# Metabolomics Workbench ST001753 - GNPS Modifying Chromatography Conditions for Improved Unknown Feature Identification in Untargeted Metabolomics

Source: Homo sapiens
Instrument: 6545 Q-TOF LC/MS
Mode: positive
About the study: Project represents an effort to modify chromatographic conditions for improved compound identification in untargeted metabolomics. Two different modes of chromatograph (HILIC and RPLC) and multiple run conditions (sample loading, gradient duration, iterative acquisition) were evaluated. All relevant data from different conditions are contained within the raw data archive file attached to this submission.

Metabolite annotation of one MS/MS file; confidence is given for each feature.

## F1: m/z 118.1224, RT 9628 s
[44.050, 100%] [C2H6N+ (C4H10O lost)] | [45.034, 62%] [C2H5O+ (C4H11N lost)] | [46.066, 5%] | [58.065, 46%] [C3H8N+ (C3H8O lost)] | [59.073, 20%] | [72.081, 76%] [C4H10N+ (C2H6O lost)] | [74.096, 19%] [C4H12N+ (C2H4O lost)] | [82.064, 5%] | [100.112, 36%] [C6H14N+ (H2O lost)] | [118.122, 34%] [C6H16NO+ (precursor)]
Neutral formula C6H15NO ([M+H]+); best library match N,N-Diethylethanolamine, SMILES CCN(CC)CCO. Compound class: Organonitrogen compounds.

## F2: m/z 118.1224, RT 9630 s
[44.050, 100%] [C2H6N+ (C4H10O lost)] | [45.034, 33%] [C2H5O+ (C4H11N lost)] | [46.065, 9%] [C2H8N+ (C4H8O lost)] | [58.065, 28%] [C3H8N+ (C3H8O lost)] | [59.074, 47%] | [70.066, 4%] [C4H8N+ (C2H8O lost)] | [72.081, 58%] [C4H10N+ (C2H6O lost)] | [74.096, 32%] [C4H12N+ (C2H4O lost)] | [100.112, 59%] [C6H14N+ (H2O lost)] | [118.123, 30%] [C6H16NO+ (precursor)]
Neutral formula C6H15NO ([M+H]+); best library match N,N-Diethylethanolamine, SMILES CCN(CC)CCO. (Organonitrogen compounds)

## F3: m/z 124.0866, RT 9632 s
[42.034, 79%] [C2H4N+ (C4H6N2 lost)] | [43.030, 4%] | [56.057, 3%] | [66.034, 4%] [C4H4N+ (C2H6N2 lost)] | [67.053, 3%] | [79.053, 3%] | [83.061, 45%] [C4H7N2+ (C2H3N lost)] | [96.082, 5%] | [107.060, 12%] [C6H7N2+ (NH3 lost)] | [124.086, 100%] [C6H10N3+ (precursor)]
The ion is C6H10N3+.

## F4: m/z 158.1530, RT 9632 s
[41.039, 62%] [C3H5+] | [46.029, 49%] [CH4NO+] | [57.070, 100%] [C4H9+] | [60.063, 7%] | [81.069, 10%] | [102.090, 34%] | [102.117, 2%]
Ion C9H20NO+, likely [M+H]+ of C9H19NO; structure open. Class: Carboxylic acids and derivatives.

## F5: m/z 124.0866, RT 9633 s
[42.035, 64%] [C2H4N+ (C4H6N2 lost)] | [56.058, 2%] | [66.034, 3%] [C4H4N+ (C2H6N2 lost)] | [68.056, 2%] | [77.038, 2%] | [82.048, 4%] | [82.065, 4%] [C5H8N+ (CH2N2 lost)] | [83.061, 54%] [C4H7N2+ (C2H3N lost)] | [107.059, 6%] [C6H7N2+ (NH3 lost)] | [124.087, 100%] [C6H10N3+ (precursor)]
The ion is C6H10N3+.

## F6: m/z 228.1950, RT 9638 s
[43.055, 46%] [C3H7+] | [55.055, 100%] [C4H7+] | [67.054, 79%] [C5H7+] | [81.069, 44%] [C6H9+] | [83.086, 45%] [C6H11+] | [95.085, 98%] [C7H11+] | [107.084, 26%] | [121.099, 38%] | [161.053, 26%] | [175.143, 30%]
The ion is C13H26NO2+.

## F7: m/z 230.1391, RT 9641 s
[41.038, 5%] [C3H5+] | [42.033, 5%] [C2H4N+] | [57.070, 5%] [C4H9+] | [82.065, 7%] [C5H8N+] | [100.075, 6%] | [107.060, 21%] [C6H7N2+] | [124.087, 36%] [C6H10N3+] | [148.085, 10%] | [189.115, 9%] | [230.139, 100%] [C12H16N5+ (precursor)]
The ion is C12H16N5+. Class: Diazines.

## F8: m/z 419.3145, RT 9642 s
[43.054, 18%] [C3H7+] | [45.046, 11%] | [56.930, 2%] | [57.070, 66%] [C4H9+] | [71.086, 79%] [C5H11+] | [72.087, 8%] | [85.101, 25%] [C6H13+] | [99.045, 4%] | [149.023, 100%] [C8H5O3+] | [299.153, 5%]
[M+H]+, C26H42O4, CC(CCOC(=O)c1ccccc1C(=O)OCCC(C)CC(C)(C)C)CC(C)(C)C, Bis(3,5,5-trimethylhexyl) phthalate [level 2] Ambiguous: Diisononyl phthalate (CC(C)CCCCCCOC(=O)c1ccccc1C(=O)OCCCCCCC(C)C) fits too.

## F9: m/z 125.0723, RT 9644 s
[42.034, 100%] [C2H4N+ (C4H5NO lost)] | [43.018, 12%] [C2H3O+ (C4H6N2 lost)] | [56.050, 26%] | [67.029, 19%] [C3H3N2+ (C3H6O lost)] | [79.053, 13%] | [83.061, 32%] [C4H7N2+ (C2H2O lost)] | [84.045, 99%] [C4H6NO+ (C2H3N lost)] | [107.058, 15%] | [108.061, 12%] | [125.070, 21%] [C6H9N2O+ (precursor)]
The ion is C6H9N2O+.

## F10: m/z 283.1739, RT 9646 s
[45.034, 100%] [C2H5O+] | [69.044, 5%] | [83.086, 4%] [C6H11+] | [87.044, 6%] [C4H7O2+] | [89.060, 86%] [C4H9O2+] | [110.102, 6%] | [133.086, 27%] [C6H13O3+] | [177.088, 6%] | [177.108, 4%] | [207.098, 4%]
Best structure, with high confidence: Hexaethylene glycol, OCCOCCOCCOCCOCCOCCO (C12H26O7, [M+H]+). Class: Organooxygen compounds.
Structure candidates for C12H26O7 [M+H]+, most likely first: 95% Hexaethylene glycol, OCCOCCOCCOCCOCCOCCO; 5% something else

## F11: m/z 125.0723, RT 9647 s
[42.034, 100%] [C2H4N+ (C4H5NO lost)] | [43.038, 6%] | [55.055, 7%] [C4H7+ (C2H2N2O lost)] | [66.034, 8%] [C4H4N+ (C2H5NO lost)] | [68.049, 11%] [C4H6N+ (C2H3NO lost)] | [84.045, 62%] [C4H6NO+ (C2H3N lost)] | [84.065, 13%] | [97.075, 13%] | [107.058, 9%] | [110.083, 5%]
The ion is C6H9N2O+.

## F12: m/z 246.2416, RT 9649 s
[43.055, 45%] [C3H7+] | [70.065, 20%] | [88.075, 2%] | [102.092, 27%] | [102.139, 2%] | [106.086, 43%] | [228.193, 4%] | [228.228, 17%] | [230.124, 5%] | [246.241, 100%] [C14H32NO2+ (precursor)]
The ion is C14H32NO2+. Class: Fatty Acyls.

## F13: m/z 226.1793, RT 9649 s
[55.054, 100%] [C4H7+] | [67.054, 46%] [C5H7+] | [69.070, 95%] [C5H9+] | [83.085, 76%] [C6H11+] | [93.071, 55%] [C7H9+] | [95.084, 90%] | [131.082, 44%] | [147.114, 53%] | [173.132, 53%] [C13H17+ (2 H2O + NH3 lost)] | [181.170, 47%]
The ion is C13H24NO2+.

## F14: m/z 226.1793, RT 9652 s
[55.018, 43%] [C3H3O+] | [57.070, 91%] [C4H9+] | [69.071, 72%] [C5H9+] | [81.069, 54%] [C6H9+] | [83.086, 100%] [C6H11+] | [97.063, 64%] | [110.096, 45%] [C7H12N+] | [114.089, 52%] | [121.104, 76%] | [180.175, 77%] [C12H22N+ (CH2O2 lost)]
The ion is C13H24NO2+.

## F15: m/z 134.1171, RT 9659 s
[64.927, 29%] | [78.000, 6%] | [86.097, 100%] [C5H12N+ (CH4O2 lost)] | [90.090, 7%] [C4H12NO+ (C2H4O lost)] | [102.092, 10%] [C5H12NO+ (CH4O lost)] | [107.059, 10%] | [116.107, 12%] [C6H14NO+ (H2O lost)] | [134.117, 24%] [C6H16NO2+ (precursor)]
Ion C6H16NO2+, likely [M+H]+ of C6H15NO2; structure open.

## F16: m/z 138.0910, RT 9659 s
[41.039, 3%] [C3H5+ (C5H7NO lost)] | [43.018, 6%] [C2H3O+ (C6H9N lost)] | [67.055, 6%] [C5H7+ (C3H5NO lost)] | [93.067, 3%] | [95.071, 6%] | [96.078, 3%] | [110.096, 7%] [C7H12N+ (CO lost)] | [120.079, 10%] | [121.088, 69%] [C8H11N+•] | [138.091, 100%] [C8H12NO+ (precursor)]
The ion is C8H12NO+.
Structure candidates, most likely first: 17% 2,4,6-Trimethylpyridine 1-oxide, Cc1cc(C)[n+]([O-])c(C)c1 as [M+H]+; 9% 1-hydroxy-3,4,5-trimethylpyridin-1-ium, Cc1c[n+](O)cc(C)c1C as [M]+; 9% 1-hydroxy-2,3,4-trimethylpyridin-1-ium, Cc1cc[n+](O)c(C)c1C as [M]+; 8% 1-hydroxy-2,3,6-trimethylpyridin-1-ium, Cc1ccc(C)[n+](O)c1C as [M]+; 4% 2,4,5-trimethyl-1-oxidopyridin-1-ium, Cc1cc(C)[n+]([O-])cc1C as [M+H]+; 53% something else

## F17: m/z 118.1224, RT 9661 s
[44.050, 89%] | [45.034, 57%] [C2H5O+ (C4H11N lost)] | [46.065, 18%] [C2H8N+ (C4H8O lost)] | [58.065, 53%] [C3H8N+ (C3H8O lost)] | [59.073, 18%] | [72.081, 100%] [C4H10N+ (C2H6O lost)] | [74.097, 24%] [C4H12N+ (C2H4O lost)] | [98.098, 4%] | [100.112, 51%] [C6H14N+ (H2O lost)] | [118.123, 26%] [C6H16NO+ (precursor)]
C6H15NO, seen as [M+H]+. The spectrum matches N,N-Diethylethanolamine, CCN(CC)CCO (MSI level 2). Regioisomers cannot be ruled out by MS2. Class: Organonitrogen compounds.

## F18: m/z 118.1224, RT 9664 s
[44.050, 100%] [C2H6N+ (C4H10O lost)] | [45.034, 43%] [C2H5O+ (C4H11N lost)] | [46.066, 9%] | [58.065, 34%] [C3H8N+ (C3H8O lost)] | [59.073, 29%] | [70.065, 7%] [C4H8N+ (C2H8O lost)] | [72.081, 53%] [C4H10N+ (C2H6O lost)] | [74.096, 25%] [C4H12N+ (C2H4O lost)] | [100.112, 46%] [C6H14N+ (H2O lost)] | [118.122, 64%] [C6H16NO+ (precursor)]
[M+H]+ of N,N-Diethylethanolamine (C6H15NO); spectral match. CCN(CC)CCO. Compound class: Organonitrogen compounds.

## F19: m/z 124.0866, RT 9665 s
[42.034, 92%] [C2H4N+ (C4H6N2 lost)] | [43.029, 3%] | [56.049, 5%] [C3H6N+ (C3H4N2 lost)] | [66.036, 2%] | [67.055, 2%] | [79.054, 6%] | [81.067, 3%] | [83.060, 100%] [C4H7N2+ (C2H3N lost)] | [107.059, 9%] [C6H7N2+ (NH3 lost)] | [124.086, 93%] [C6H10N3+ (precursor)]
The ion is C6H10N3+.

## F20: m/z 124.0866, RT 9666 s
[42.035, 72%] [C2H4N+ (C4H6N2 lost)] | [43.018, 1%] | [66.034, 5%] [C4H4N+ (C2H6N2 lost)] | [79.055, 4%] | [83.061, 57%] [C4H7N2+ (C2H3N lost)] | [84.042, 2%] | [107.059, 5%] | [124.087, 100%] [C6H10N3+ (precursor)]
The ion is C6H10N3+.

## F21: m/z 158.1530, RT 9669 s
[41.040, 63%] | [44.050, 44%] [C2H6N+] | [46.028, 92%] [CH4NO+] | [57.070, 100%] [C4H9+] | [102.090, 33%]
Ion C9H20NO+, likely [M+H]+ of C9H19NO; structure open. Class: Carboxylic acids and derivatives.

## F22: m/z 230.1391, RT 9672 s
[44.050, 5%] [C2H6N+] | [82.065, 8%] [C5H8N+] | [97.100, 6%] [C7H13+] | [107.060, 12%] [C6H7N2+] | [124.086, 31%] [C6H10N3+] | [148.087, 18%] [C8H10N3+ (C4H6N2 lost)] | [149.081, 6%] [C7H9N4+ (C5H7N lost)] | [150.082, 6%] | [189.108, 7%] | [230.140, 100%] [C12H16N5+ (precursor)]
The ion is C12H16N5+. Class: Diazines.

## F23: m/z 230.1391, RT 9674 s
[43.018, 6%] | [44.051, 7%] | [57.071, 5%] [C4H9+] | [66.034, 7%] [C4H4N+] | [82.066, 10%] [C5H8N+] | [124.087, 26%] [C6H10N3+] | [148.086, 15%] [C8H10N3+ (C4H6N2 lost)] | [149.082, 8%] [C7H9N4+ (C5H7N lost)] | [189.111, 5%] | [230.139, 100%] [C12H16N5+ (precursor)]
The ion is C12H16N5+. Class: Diazines.

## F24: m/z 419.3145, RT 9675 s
[43.055, 18%] [C3H7+] | [45.045, 16%] | [57.070, 47%] [C4H9+] | [59.061, 18%] | [71.086, 53%] [C5H11+] | [85.101, 31%] [C6H13+] | [86.102, 6%] | [147.116, 7%] [C11H15+] | [149.024, 100%] [C8H5O3+] | [191.144, 5%] [C13H19O+]
Ion C26H43O4+; neutral C26H42O4, RDBE 6; structure open.

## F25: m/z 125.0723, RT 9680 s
[41.039, 8%] [C3H5+ (C3H4N2O lost)] | [42.035, 100%] [C2H4N+ (C4H5NO lost)] | [43.019, 6%] [C2H3O+ (C4H6N2 lost)] | [55.054, 10%] [C4H7+ (C2H2N2O lost)] | [83.060, 10%] [C4H7N2+ (C2H2O lost)] | [84.044, 69%] [C4H6NO+ (C2H3N lost)] | [107.059, 17%] | [108.064, 5%] | [108.080, 8%] | [125.069, 16%]
The ion is C6H9N2O+.

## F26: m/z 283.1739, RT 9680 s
[45.034, 100%] [C2H5O+] | [89.061, 55%] [C4H9O2+] | [119.084, 7%] | [133.084, 9%] | [177.088, 11%] | [223.059, 3%] | [283.174, 2%] [C12H27O7+ (precursor)]
Best structure, with high confidence: Hexaethylene glycol, OCCOCCOCCOCCOCCOCCO (C12H26O7, [M+H]+). Class: Organooxygen compounds.
Structure candidates for C12H26O7 [M+H]+, most likely first: 96% Hexaethylene glycol, OCCOCCOCCOCCOCCOCCO; 4% something else

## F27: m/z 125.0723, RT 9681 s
[42.035, 100%] [C2H4N+ (C4H5NO lost)] | [43.018, 29%] [C2H3O+ (C4H6N2 lost)] | [43.038, 13%] | [44.013, 12%] [CH2NO+ (C5H7N lost)] | [56.049, 7%] [C3H6N+ (C3H3NO lost)] | [71.048, 10%] | [77.037, 8%] | [84.044, 85%] [C4H6NO+ (C2H3N lost)] | [107.050, 11%] | [125.069, 46%] [C6H9N2O+ (precursor)]
The ion is C6H9N2O+.

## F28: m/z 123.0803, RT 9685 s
[41.038, 29%] [C3H5+ (C5H6O lost)] | [43.017, 10%] [C2H3O+ (C6H8 lost)] | [55.054, 44%] [C4H7+ (C4H4O lost)] | [68.049, 29%] | [78.031, 15%] | [79.054, 25%] [C6H7+ (C2H4O lost)] | [81.046, 15%] | [81.070, 41%] [C6H9+ (C2H2O lost)] | [95.084, 43%] | [123.080, 100%] [C8H11O+ (precursor)]
The ion is C8H11O+.
Structure candidates for C8H10O [M+H]+, most likely first: 11% 3-methylbicyclo[3.2.0]hept-2-en-6-one, CC1=CC2CC(=O)C2C1; 7% 1-methylbicyclo[2.2.1]hept-5-en-2-one, CC12C=CC(CC1=O)C2; 5% 4-methylbicyclo[3.2.0]hept-3-en-6-one, CC1=CCC2CC(=O)C12; 77% something else

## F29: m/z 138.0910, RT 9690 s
[41.039, 12%] [C3H5+ (C5H7NO lost)] | [42.034, 7%] [C2H4N+ (C6H8O lost)] | [79.055, 5%] | [94.064, 7%] | [95.073, 6%] | [96.081, 9%] [C6H10N+ (C2H2O lost)] | [110.096, 4%] [C7H12N+ (CO lost)] | [120.080, 9%] [C8H10N+ (H2O lost)] | [121.088, 64%] [C8H11N+•] | [138.091, 100%] [C8H12NO+ (precursor)]
Ion C8H12NO+, likely [M+H]+ of C8H11NO; structure open.
Structure candidates, most likely first: 25% 2,4,6-Trimethylpyridine 1-oxide, Cc1cc(C)[n+]([O-])c(C)c1 as [M+H]+; 13% 1-hydroxy-2,4,5-trimethylpyridin-1-ium, Cc1cc(C)[n+](O)cc1C as [M]+; 9% 1-hydroxy-2,3,6-trimethylpyridin-1-ium, Cc1ccc(C)[n+](O)c1C as [M]+; 7% 1-hydroxy-2,3,4-trimethylpyridin-1-ium, Cc1cc[n+](O)c(C)c1C as [M]+; 4% 2,3,5-trimethyl-1-oxidopyridin-1-ium, Cc1cc(C)c(C)[n+]([O-])c1 as [M+H]+; 42% something else

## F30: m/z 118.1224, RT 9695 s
[44.050, 100%] [C2H6N+ (C4H10O lost)] | [45.034, 42%] [C2H5O+ (C4H11N lost)] | [46.066, 8%] | [58.065, 62%] [C3H8N+ (C3H8O lost)] | [59.073, 39%] | [70.065, 6%] [C4H8N+ (C2H8O lost)] | [72.081, 86%] [C4H10N+ (C2H6O lost)] | [74.097, 31%] [C4H12N+ (C2H4O lost)] | [100.112, 57%] [C6H14N+ (H2O lost)] | [118.123, 54%] [C6H16NO+ (precursor)]
Neutral formula C6H15NO ([M+H]+); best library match N,N-Diethylethanolamine, SMILES CCN(CC)CCO. Compound class: Organic nitrogen compounds > Organonitrogen compounds.

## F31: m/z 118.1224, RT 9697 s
[44.050, 100%] [C2H6N+ (C4H10O lost)] | [45.034, 85%] [C2H5O+ (C4H11N lost)] | [46.065, 10%] [C2H8N+ (C4H8O lost)] | [58.066, 23%] [C3H8N+ (C3H8O lost)] | [59.074, 48%] | [72.081, 73%] [C4H10N+ (C2H6O lost)] | [74.096, 30%] [C4H12N+ (C2H4O lost)] | [85.089, 4%] | [100.112, 70%] [C6H14N+ (H2O lost)] | [118.123, 23%] [C6H16NO+ (precursor)]
N,N-Diethylethanolamine, C6H15NO, [M+H]+, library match (level 2). SMILES CCN(CC)CCO. Belongs to Organic nitrogen compounds > Organonitrogen compounds.

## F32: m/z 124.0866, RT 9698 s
[42.035, 65%] [C2H4N+ (C4H6N2 lost)] | [43.018, 4%] | [55.053, 2%] | [66.034, 6%] [C4H4N+ (C2H6N2 lost)] | [77.022, 2%] | [83.060, 53%] [C4H7N2+ (C2H3N lost)] | [107.060, 7%] [C6H7N2+ (NH3 lost)] | [124.087, 100%] [C6H10N3+ (precursor)]
The ion is C6H10N3+.

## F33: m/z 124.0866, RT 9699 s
[42.034, 51%] [C2H4N+ (C4H6N2 lost)] | [43.018, 2%] | [66.033, 13%] [C4H4N+ (C2H6N2 lost)] | [68.050, 2%] [C4H6N+ (C2H4N2 lost)] | [81.068, 2%] | [83.060, 55%] [C4H7N2+ (C2H3N lost)] | [83.094, 1%] | [106.066, 3%] | [107.061, 13%] | [124.087, 100%] [C6H10N3+ (precursor)]
The ion is C6H10N3+.

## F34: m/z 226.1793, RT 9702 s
[55.054, 100%] [C4H7+] | [67.054, 90%] [C5H7+] | [79.054, 67%] [C6H7+] | [83.085, 47%] [C6H11+] | [85.049, 52%] | [95.085, 66%] [C7H11+] | [111.080, 65%] [C7H11O+] | [131.083, 31%] | [180.171, 35%] | [181.167, 36%]
The ion is C13H24NO2+.

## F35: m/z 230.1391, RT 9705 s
[82.065, 9%] [C5H8N+] | [107.059, 12%] | [124.087, 41%] [C6H10N3+] | [136.094, 7%] | [148.087, 19%] [C8H10N3+ (C4H6N2 lost)] | [149.081, 7%] [C7H9N4+ (C5H7N lost)] | [172.086, 4%] [C10H10N3+ (C2H6N2 lost)] | [189.111, 10%] | [213.113, 5%] [C12H13N4+ (NH3 lost)] | [230.139, 100%] [C12H16N5+ (precursor)]
The ion is C12H16N5+. Class: Diazines.

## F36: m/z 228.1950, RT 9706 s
[55.055, 100%] [C4H7+] | [95.085, 40%] [C7H11+] | [96.087, 39%] | [97.101, 24%] [C7H13+] | [109.101, 66%] [C8H13+] | [111.081, 28%] [C7H11O+] | [111.105, 33%] | [133.101, 25%] [C10H13+ (C3H13NO2 lost)] | [143.160, 44%] | [174.135, 38%]
The ion is C13H26NO2+.

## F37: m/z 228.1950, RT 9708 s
[42.035, 41%] [C2H4N+] | [55.055, 100%] [C4H7+] | [67.055, 93%] | [81.069, 54%] [C6H9+] | [83.086, 40%] [C6H11+] | [95.085, 61%] [C7H11+] | [105.069, 24%] [C8H9+] | [109.101, 52%] [C8H13+] | [111.076, 59%] | [133.100, 48%] [C10H13+ (C3H13NO2 lost)]
The ion is C13H26NO2+.

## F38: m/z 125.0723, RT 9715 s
[42.034, 61%] [C2H4N+ (C4H5NO lost)] | [43.018, 10%] [C2H3O+ (C4H6N2 lost)] | [43.036, 4%] | [58.066, 4%] [C3H8N+ (C3HNO lost)] | [66.033, 7%] [C4H4N+ (C2H5NO lost)] | [79.054, 17%] | [83.061, 7%] [C4H7N2+ (C2H2O lost)] | [84.044, 100%] [C4H6NO+ (C2H3N lost)] | [108.067, 7%] | [125.073, 11%]
The ion is C6H9N2O+.
